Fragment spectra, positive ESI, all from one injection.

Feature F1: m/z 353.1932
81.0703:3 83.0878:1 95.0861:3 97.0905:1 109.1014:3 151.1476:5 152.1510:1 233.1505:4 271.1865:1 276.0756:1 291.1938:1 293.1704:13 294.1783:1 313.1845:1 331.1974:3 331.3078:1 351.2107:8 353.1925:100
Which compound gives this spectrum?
C17H30NaO6+; most likely C17H30O6 as [M+Na]+. No structure assigned. Retention time: 5.6 min.
Candidates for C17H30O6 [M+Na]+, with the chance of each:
(3,7-diacetyloxy-2,8-dimethylnonan-5-yl) acetate, CC(=O)OC(CC(OC(C)=O)C(C)C)CC(OC(C)=O)C(C)C (11%)
2,2-bis(acetyloxymethyl)nonyl acetate, CCCCCCCC(COC(C)=O)(COC(C)=O)COC(C)=O (11%)
other (78%)
Peak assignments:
353.1925 C17H30NaO6+ precursor
293.1704 C15H26NaO4+
271.1865 C13H28NaO4+
233.1505 C13H22NaO2+
151.1476 C11H19+
109.1014 C8H13+
95.0861 C7H11+
81.0703 C6H9+

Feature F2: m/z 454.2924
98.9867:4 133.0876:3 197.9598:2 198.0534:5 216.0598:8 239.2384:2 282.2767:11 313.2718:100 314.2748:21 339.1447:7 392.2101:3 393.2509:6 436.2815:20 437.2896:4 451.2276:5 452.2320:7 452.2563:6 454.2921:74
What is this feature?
lysophosphatidylethanolamine; LPE 16:0; C21H44NO7P; [M+H]+. Retention time: 5.8 min.
Peak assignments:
454.2921 C21H45NO7P+ precursor
436.2815 C21H43NO6P+
313.2718 C19H37O3+

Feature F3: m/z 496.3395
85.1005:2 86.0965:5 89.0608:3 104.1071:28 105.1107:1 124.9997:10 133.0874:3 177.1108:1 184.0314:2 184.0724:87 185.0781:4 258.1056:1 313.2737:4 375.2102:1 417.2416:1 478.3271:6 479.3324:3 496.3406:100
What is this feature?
Level 3: LPC 16:0 | C24H50NO7P | [M+H]+. Retention time: 5.8 min.
Peak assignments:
496.3406 C24H51NO7P+ precursor
478.3271 C24H49NO6P+
313.2737 C19H37O3+
184.0724 C5H15NO4P+
124.9997 C2H6O4P+
104.1071 C5H14NO+
86.0965 C5H12N+

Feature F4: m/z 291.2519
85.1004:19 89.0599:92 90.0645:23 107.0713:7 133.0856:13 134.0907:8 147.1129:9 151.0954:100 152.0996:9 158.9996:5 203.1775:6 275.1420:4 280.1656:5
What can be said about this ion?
C16H35O4+; most likely C16H34O4 as [M+H]+. No structure assigned. Likely class: Organooxygen compounds. Retention time: 5.8 min.
Candidates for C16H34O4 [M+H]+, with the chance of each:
2-[2-(2-decoxyethoxy)ethoxy]ethanol, CCCCCCCCCCOCCOCCOCCO (30%)
2-[2-[2-(8-methylnonoxy)ethoxy]ethoxy]ethanol, CC(C)CCCCCCCOCCOCCOCCO (16%)
2-[2-[2-(7-methylnonoxy)ethoxy]ethoxy]ethanol, CCC(C)CCCCCCOCCOCCOCCO (6%)
2-[2-[2-(3-methylnonoxy)ethoxy]ethoxy]ethanol, CCCCCCC(C)CCOCCOCCOCCO (6%)
other (42%)
Peak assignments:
151.0954 C6H15O4+
85.1004 C6H13+

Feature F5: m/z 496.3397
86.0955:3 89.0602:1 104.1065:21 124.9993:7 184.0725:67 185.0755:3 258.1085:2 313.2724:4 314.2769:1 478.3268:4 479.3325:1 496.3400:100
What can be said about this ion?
LPC 16:0, C24H50NO7P, [M+H]+; lysophosphatidylcholine by its class-specific fragments. Retention time: 5.9 min.
Peak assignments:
496.3400 C24H51NO7P+ precursor
478.3268 C24H49NO6P+
313.2724 C19H37O3+
184.0725 C5H15NO4P+
124.9993 C2H6O4P+
104.1065 C5H14NO+
86.0955 C5H12N+

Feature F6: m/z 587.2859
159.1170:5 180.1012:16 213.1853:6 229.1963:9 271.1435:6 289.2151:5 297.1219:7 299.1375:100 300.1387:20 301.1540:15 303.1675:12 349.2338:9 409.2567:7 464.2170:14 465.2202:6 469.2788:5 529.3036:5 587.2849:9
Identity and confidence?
C33H39N4O6+; most likely C33H38N4O6 as [M+H]+. No structure assigned. Likely class: Tetrapyrroles and derivatives. Retention time: 5.9 min.
Candidates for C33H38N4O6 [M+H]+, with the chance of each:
C=CC1=C(C)C(=Cc2[nH]c(Cc3[nH]c(CC4NC(=O)C(C)=C4C=C)c(C)c3CCC(=O)O)c(CCC(=O)O)c2C)NC1=O (30%)
other (70%)
Peak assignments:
587.2849 C33H39N4O6+ precursor
464.2170 C26H30N3O5+
301.1540 C17H21N2O3+
299.1375 C17H19N2O3+
297.1219 C17H17N2O3+
289.2151 C19H29O2+
271.1435 C16H19N2O2+
213.1853 C13H25O2+
180.1012 C10H14NO2+
159.1170 C12H15+

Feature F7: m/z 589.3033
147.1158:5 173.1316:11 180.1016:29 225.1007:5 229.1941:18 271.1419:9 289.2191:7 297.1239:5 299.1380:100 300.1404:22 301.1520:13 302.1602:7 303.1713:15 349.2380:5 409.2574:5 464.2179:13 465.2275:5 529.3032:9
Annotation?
C33H41N4O6+; most likely C33H40N4O6 as [M+H]+. No structure assigned. Likely class: Tetrapyrroles and derivatives. Retention time: 6.0 min.
Peak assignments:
465.2275 C28H33O6+
303.1713 C20H21N3+•
302.1602 C14H24NO6+
301.1520 C14H23NO6+•
299.1380 C17H19N2O3+
297.1239 C17H17N2O3+
271.1419 C16H19N2O2+
229.1941 C17H25+
225.1007 C14H13N2O+
180.1016 C10H14NO2+
173.1316 C13H17+
147.1158 C11H15+

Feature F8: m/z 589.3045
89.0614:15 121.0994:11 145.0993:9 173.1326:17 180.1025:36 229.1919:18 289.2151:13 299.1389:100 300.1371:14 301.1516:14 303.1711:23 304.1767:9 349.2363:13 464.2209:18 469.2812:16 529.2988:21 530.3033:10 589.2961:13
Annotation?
C33H41N4O6+; most likely C33H40N4O6 as [M+H]+. No structure assigned. Likely class: Tetrapyrroles and derivatives. Retention time: 6.0 min.
Peak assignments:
464.2209 C31H30NO3+
303.1711 C20H21N3+•
301.1516 C14H23NO6+•
300.1371 C21H18NO+
299.1389 C17H19N2O3+
289.2151 C19H29O2+
173.1326 C13H17+

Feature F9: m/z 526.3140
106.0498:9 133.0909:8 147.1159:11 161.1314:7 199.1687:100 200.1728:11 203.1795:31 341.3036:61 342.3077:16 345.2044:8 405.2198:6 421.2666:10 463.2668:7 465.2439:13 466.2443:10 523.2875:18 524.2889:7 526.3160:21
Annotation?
The ion is C24H49NO9P+. Likely class: Glycerophospholipids. Retention time: 6.1 min.
Peak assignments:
526.3160 C24H49NO9P+ precursor
341.3036 C21H41O3+
203.1795 C15H23+
199.1687 C12H23O2+
161.1314 C12H17+
147.1159 C11H15+
106.0498 C3H8NO3+

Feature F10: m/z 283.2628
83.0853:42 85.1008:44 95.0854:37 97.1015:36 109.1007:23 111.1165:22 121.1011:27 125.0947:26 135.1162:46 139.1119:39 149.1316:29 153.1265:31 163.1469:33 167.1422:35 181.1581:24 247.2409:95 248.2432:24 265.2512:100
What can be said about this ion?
The ion is C18H35O2+. Retention time: 6.4 min.
Peak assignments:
265.2512 C18H33O+
247.2409 C18H31+
181.1581 C12H21O+
167.1422 C11H19O+
153.1265 C10H17O+
149.1316 C11H17+
139.1119 C9H15O+
135.1162 C10H15+
121.1011 C9H13+
111.1165 C8H15+
109.1007 C8H13+
97.1015 C7H13+
95.0854 C7H11+
85.1008 C6H13+
83.0853 C6H11+

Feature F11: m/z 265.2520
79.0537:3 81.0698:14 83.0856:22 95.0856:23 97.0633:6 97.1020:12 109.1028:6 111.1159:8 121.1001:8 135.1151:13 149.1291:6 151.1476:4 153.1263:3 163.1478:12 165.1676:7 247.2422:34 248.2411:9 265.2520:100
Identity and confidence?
The ion is C18H33O+. Likely class: Fatty Acyls. Retention time: 6.4 min.
Peak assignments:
265.2520 C18H33O+ precursor
247.2422 C18H31+
163.1478 C12H19+
153.1263 C10H17O+
151.1476 C11H19+
121.1001 C9H13+
111.1159 C8H15+
95.0856 C7H11+
83.0856 C6H11+
81.0698 C6H9+
79.0537 C6H7+

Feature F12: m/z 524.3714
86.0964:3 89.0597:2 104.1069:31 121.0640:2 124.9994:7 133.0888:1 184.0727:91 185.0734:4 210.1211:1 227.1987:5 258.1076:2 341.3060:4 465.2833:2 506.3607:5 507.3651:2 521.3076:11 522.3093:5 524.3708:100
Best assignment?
Lipid: LPC 18:0 (C26H54NO7P, [M+H]+). Retention time: 6.4 min.
Peak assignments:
524.3708 C26H55NO7P+ precursor
506.3607 C26H53NO6P+
227.1987 C14H27O2+
184.0727 C5H15NO4P+
124.9994 C2H6O4P+
104.1069 C5H14NO+

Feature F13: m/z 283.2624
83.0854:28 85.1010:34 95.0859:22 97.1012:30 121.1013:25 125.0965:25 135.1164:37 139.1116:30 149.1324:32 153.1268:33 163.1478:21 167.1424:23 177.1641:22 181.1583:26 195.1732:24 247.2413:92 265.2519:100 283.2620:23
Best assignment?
The ion is C18H35O2+. Retention time: 6.5 min.
Peak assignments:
283.2620 C18H35O2+ precursor
265.2519 C18H33O+
247.2413 C18H31+
195.1732 C13H23O+
181.1583 C12H21O+
167.1424 C11H19O+
153.1268 C10H17O+
149.1324 C11H17+
139.1116 C9H15O+
135.1164 C10H15+
125.0965 C8H13O+
121.1013 C9H13+
97.1012 C7H13+
95.0859 C7H11+
85.1010 C6H13+
83.0854 C6H11+

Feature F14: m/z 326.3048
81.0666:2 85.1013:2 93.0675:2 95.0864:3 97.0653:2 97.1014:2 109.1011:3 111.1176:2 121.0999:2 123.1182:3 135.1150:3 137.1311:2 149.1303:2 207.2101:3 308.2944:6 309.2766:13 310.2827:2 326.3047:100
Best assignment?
The ion is C20H40NO2+. Retention time: 6.9 min.
Peak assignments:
326.3047 C20H40NO2+ precursor
309.2766 C20H37O2+
308.2944 C20H38NO+
207.2101 C15H27+
137.1311 C10H17+
121.0999 C9H13+
109.1011 C8H13+
97.1014 C7H13+
97.0653 C6H9O+
85.1013 C6H13+

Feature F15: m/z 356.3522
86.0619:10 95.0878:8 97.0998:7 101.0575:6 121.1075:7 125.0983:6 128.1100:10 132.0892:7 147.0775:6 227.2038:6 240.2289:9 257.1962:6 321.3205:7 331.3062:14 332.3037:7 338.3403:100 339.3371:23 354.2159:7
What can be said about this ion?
The ion is C22H46NO2+. Retention time: 7.1 min.
Peak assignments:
338.3403 C22H44NO+

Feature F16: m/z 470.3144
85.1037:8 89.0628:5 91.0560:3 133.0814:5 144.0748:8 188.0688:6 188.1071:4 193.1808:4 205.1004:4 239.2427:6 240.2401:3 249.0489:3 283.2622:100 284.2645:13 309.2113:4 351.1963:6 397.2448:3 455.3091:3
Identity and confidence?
No annotation. Retention time: 7.4 min.

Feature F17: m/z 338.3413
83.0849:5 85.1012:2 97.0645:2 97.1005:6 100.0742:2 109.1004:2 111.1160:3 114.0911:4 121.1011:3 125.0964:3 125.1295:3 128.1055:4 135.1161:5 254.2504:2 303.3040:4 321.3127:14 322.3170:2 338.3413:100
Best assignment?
C22H44NO+; most likely C22H43NO as [M+H]+. No structure assigned. Likely class: Fatty Acyls. Retention time: 8.4 min.
Peak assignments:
338.3413 C22H44NO+ precursor
321.3127 C22H41O+
303.3040 C22H39+
135.1161 C10H15+
125.0964 C8H13O+
121.1011 C9H13+
114.0911 C6H12NO+
111.1160 C8H15+
109.1004 C8H13+
97.1005 C7H13+
97.0645 C6H9O+
85.1012 C6H13+
83.0849 C6H11+

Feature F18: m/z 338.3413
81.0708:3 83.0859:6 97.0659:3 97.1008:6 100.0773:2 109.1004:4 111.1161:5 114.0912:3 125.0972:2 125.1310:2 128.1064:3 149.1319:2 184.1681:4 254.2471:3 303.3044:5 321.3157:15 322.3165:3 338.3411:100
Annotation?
C22H44NO+; most likely C22H43NO as [M+H]+. No structure assigned. Likely class: Fatty Acyls. Retention time: 8.4 min.
Peak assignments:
338.3411 C22H44NO+ precursor
321.3157 C22H41O+
303.3044 C22H39+
254.2471 C16H32NO+
184.1681 C11H22NO+
149.1319 C11H17+
128.1064 C7H14NO+
114.0912 C6H12NO+
111.1161 C8H15+
109.1004 C8H13+
97.1008 C7H13+
83.0859 C6H11+

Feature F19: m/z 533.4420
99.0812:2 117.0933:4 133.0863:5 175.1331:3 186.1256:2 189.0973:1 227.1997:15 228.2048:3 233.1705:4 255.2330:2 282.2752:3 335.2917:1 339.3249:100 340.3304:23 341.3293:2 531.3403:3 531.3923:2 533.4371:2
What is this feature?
C30H61O7+; most likely C30H60O7 as [M+H]+. No structure assigned. Retention time: 8.7 min.
Candidates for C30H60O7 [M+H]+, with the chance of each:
CCCCCCCCCCCCCCCCCCCC(=O)OCCOCCOCCOCCOCCO (in silico) (15%)
other (85%)
Peak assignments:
533.4371 C30H61O7+ precursor
339.3249 C22H43O2+
227.1997 C14H27O2+

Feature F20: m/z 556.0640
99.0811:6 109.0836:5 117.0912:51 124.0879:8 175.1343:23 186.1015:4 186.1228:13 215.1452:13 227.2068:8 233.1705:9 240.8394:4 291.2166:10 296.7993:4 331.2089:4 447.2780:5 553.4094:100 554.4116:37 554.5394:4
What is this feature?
No confident match or formula. Retention time: 8.8 min.

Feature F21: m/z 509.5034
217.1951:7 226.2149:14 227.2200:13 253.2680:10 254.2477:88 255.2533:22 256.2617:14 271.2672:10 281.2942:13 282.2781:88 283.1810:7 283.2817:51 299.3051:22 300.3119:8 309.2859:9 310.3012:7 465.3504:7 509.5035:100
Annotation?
C32H65N2O2+; most likely C32H64N2O2 as [M+H]+. No structure assigned. Likely class: Fatty Acyls. Retention time: 9.7 min.
Candidates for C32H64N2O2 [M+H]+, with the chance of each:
N-[2-(tetradecanoylamino)ethyl]hexadecanamide, CCCCCCCCCCCCCCCC(=O)NCCNC(=O)CCCCCCCCCCCCC (50%)
other (50%)
Peak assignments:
509.5035 C32H65N2O2+ precursor
299.3051 C18H39N2O+
282.2781 C18H36NO+
281.2942 C18H37N2+
256.2617 C16H34NO+
254.2477 C16H32NO+
226.2149 C14H28NO+
217.1951 C16H25+

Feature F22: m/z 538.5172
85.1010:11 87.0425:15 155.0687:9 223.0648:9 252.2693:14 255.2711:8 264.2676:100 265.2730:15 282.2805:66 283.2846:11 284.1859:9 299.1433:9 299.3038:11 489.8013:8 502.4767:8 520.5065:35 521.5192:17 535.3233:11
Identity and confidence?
Cer 18:1;O2/16:0, C34H67NO3, [M+H]+; ceramide by its class-specific fragments. Retention time: 9.9 min.
Peak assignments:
520.5065 C34H66NO2+
264.2676 C18H34N+
85.1010 C6H13+

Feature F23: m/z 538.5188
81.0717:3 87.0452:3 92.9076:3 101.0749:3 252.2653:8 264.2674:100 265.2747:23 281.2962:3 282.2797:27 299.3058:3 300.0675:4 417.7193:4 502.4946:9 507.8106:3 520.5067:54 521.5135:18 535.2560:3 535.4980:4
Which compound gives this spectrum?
ceramide; Cer 18:1;O2/16:0; C34H67NO3; [M+H]+. Retention time: 9.9 min.
Peak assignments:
520.5067 C34H66NO2+
502.4946 C34H64NO+
282.2797 C18H36NO+
264.2674 C18H34N+

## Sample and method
Sample origin: Homo sapiens
Mass spectrometer: maXis impact HD
Material: stool (fecal swab)
Method: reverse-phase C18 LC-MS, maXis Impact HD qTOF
Extract: 90% ethanol-water
Title: American Gut Phase 1 - Metabolomics
Tags: human, stool, fecal, metabolome
